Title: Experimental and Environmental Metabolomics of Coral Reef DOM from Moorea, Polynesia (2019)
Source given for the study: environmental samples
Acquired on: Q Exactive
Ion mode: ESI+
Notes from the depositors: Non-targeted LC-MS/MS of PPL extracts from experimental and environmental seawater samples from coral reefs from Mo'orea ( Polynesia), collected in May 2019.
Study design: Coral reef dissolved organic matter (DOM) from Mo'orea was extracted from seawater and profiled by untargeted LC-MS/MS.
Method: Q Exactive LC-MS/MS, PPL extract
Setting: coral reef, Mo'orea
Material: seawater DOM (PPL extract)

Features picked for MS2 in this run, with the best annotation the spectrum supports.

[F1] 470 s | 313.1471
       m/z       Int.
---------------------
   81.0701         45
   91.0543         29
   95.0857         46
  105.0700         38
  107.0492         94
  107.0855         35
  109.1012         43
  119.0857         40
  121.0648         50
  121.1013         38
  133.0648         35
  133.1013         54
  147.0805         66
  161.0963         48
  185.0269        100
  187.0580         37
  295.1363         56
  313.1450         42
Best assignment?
Composition C16H25O4S+; not identified further. Confidence 0.98.
Annotated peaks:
- 81.0701: C6H9+
- 91.0543: C7H7+
- 95.0857: C7H11+
- 105.0700: C8H9+
- 107.0492: C7H7O+
- 107.0855: C8H11+
- 109.1012: C8H13+
- 119.0857: C9H11+ (C7H14O4S lost)
- 121.0648: C8H9O+ (C8H16O3S lost)
- 133.0648: C9H9O+ (C7H16O3S lost)
- 133.1013: C10H13+ (C6H12O4S lost)
- 147.0805: C10H11O+ (C6H14O3S lost)
- 161.0963: C11H13O+ (C5H12O3S lost)
- 185.0269: C8H9O3S+ (C8H16O lost)
- 295.1363: C16H23O3S+ (H2O lost)
- 313.1450: C16H25O4S+ (precursor)

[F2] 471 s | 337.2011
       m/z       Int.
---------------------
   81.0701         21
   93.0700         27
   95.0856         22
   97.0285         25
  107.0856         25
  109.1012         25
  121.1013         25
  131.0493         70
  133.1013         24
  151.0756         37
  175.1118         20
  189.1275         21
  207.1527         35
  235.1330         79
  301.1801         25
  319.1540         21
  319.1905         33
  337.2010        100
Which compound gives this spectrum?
Composition C19H29O5+; not identified further. Confidence 0.99.
Annotated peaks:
- 81.0701: C6H9+
- 93.0700: C7H9+
- 95.0856: C7H11+
- 97.0285: C5H5O2+
- 107.0856: C8H11+
- 109.1012: C8H13+
- 131.0493: C9H7O+
- 133.1013: C10H13+
- 151.0756: C9H11O2+ (C10H18O3 lost)
- 175.1118: C12H15O+ (C7H14O4 lost)
- 189.1275: C13H17O+ (C6H12O4 lost)
- 235.1330: C14H19O3+ (C5H10O2 lost)
- 301.1801: C19H25O3+ (2 H2O lost)
- 319.1905: C19H27O4+ (H2O lost)
- 337.2010: C19H29O5+ (precursor)

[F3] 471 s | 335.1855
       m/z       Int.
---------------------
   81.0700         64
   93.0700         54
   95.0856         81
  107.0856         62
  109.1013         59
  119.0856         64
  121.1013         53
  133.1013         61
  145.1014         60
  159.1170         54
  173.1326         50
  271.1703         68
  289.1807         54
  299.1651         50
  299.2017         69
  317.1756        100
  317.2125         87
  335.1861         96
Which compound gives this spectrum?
Composition C19H27O5+; not identified further. Confidence 1.00.
Annotated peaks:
- 81.0700: C6H9+
- 93.0700: C7H9+
- 95.0856: C7H11+
- 107.0856: C8H11+
- 109.1013: C8H13+
- 119.0856: C9H11+
- 133.1013: C10H13+
- 145.1014: C11H13+ (C8H14O5 lost)
- 159.1170: C12H15+ (C7H12O5 lost)
- 173.1326: C13H17+ (C6H10O5 lost)
- 271.1703: C18H23O2+ (CH2O2 + H2O lost)
- 289.1807: C18H25O3+ (CH2O2 lost)
- 299.1651: C19H23O3+ (2 H2O lost)
- 317.1756: C19H25O4+ (H2O lost)
- 335.1861: C19H27O5+ (precursor)

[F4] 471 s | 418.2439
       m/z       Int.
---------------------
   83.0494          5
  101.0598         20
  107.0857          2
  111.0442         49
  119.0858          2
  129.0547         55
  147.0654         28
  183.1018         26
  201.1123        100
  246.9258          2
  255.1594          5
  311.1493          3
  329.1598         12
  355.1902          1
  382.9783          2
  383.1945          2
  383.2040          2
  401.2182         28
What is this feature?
Composition C20H36NO8+; not identified further. Confidence 1.00.
Annotated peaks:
- 83.0494: C5H7O+
- 101.0598: C5H9O2+
- 111.0442: C6H7O2+
- 129.0547: C6H9O3+
- 147.0654: C6H11O4+
- 183.1018: C10H15O3+
- 201.1123: C10H17O4+
- 255.1594: C14H23O4+ (C6H13NO4 lost)
- 329.1598: C16H25O7+ (C4H11NO lost)
- 401.2182: C20H33O8+ (NH3 lost)

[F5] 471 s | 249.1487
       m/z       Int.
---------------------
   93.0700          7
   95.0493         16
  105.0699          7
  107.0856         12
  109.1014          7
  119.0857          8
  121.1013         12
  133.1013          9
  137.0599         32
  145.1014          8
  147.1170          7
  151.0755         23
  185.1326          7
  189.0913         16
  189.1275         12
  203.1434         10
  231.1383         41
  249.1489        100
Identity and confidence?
C15H21O3+; most likely C15H20O3 as [M+H]+. No structure assigned. Confidence 0.94.
Annotated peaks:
- 93.0700: C7H9+ (C8H12O3 lost)
- 95.0493: C6H7O+ (C9H14O2 lost)
- 105.0699: C8H9+ (C7H12O3 lost)
- 107.0856: C8H11+ (C7H10O3 lost)
- 109.1014: C8H13+ (C7H8O3 lost)
- 119.0857: C9H11+ (C6H10O3 lost)
- 133.1013: C10H13+ (C5H8O3 lost)
- 137.0599: C8H9O2+ (C7H12O lost)
- 145.1014: C11H13+ (C4H8O3 lost)
- 147.1170: C11H15+ (C4H6O3 lost)
- 151.0755: C9H11O2+ (C6H10O lost)
- 185.1326: C14H17+ (CH2O2 + H2O lost)
- 189.0913: C12H13O2+ (C3H8O lost)
- 189.1275: C13H17O+ (C2H4O2 lost)
- 203.1434: C14H19O+ (CH2O2 lost)
- 231.1383: C15H19O2+ (H2O lost)
- 249.1489: C15H21O3+ (precursor)
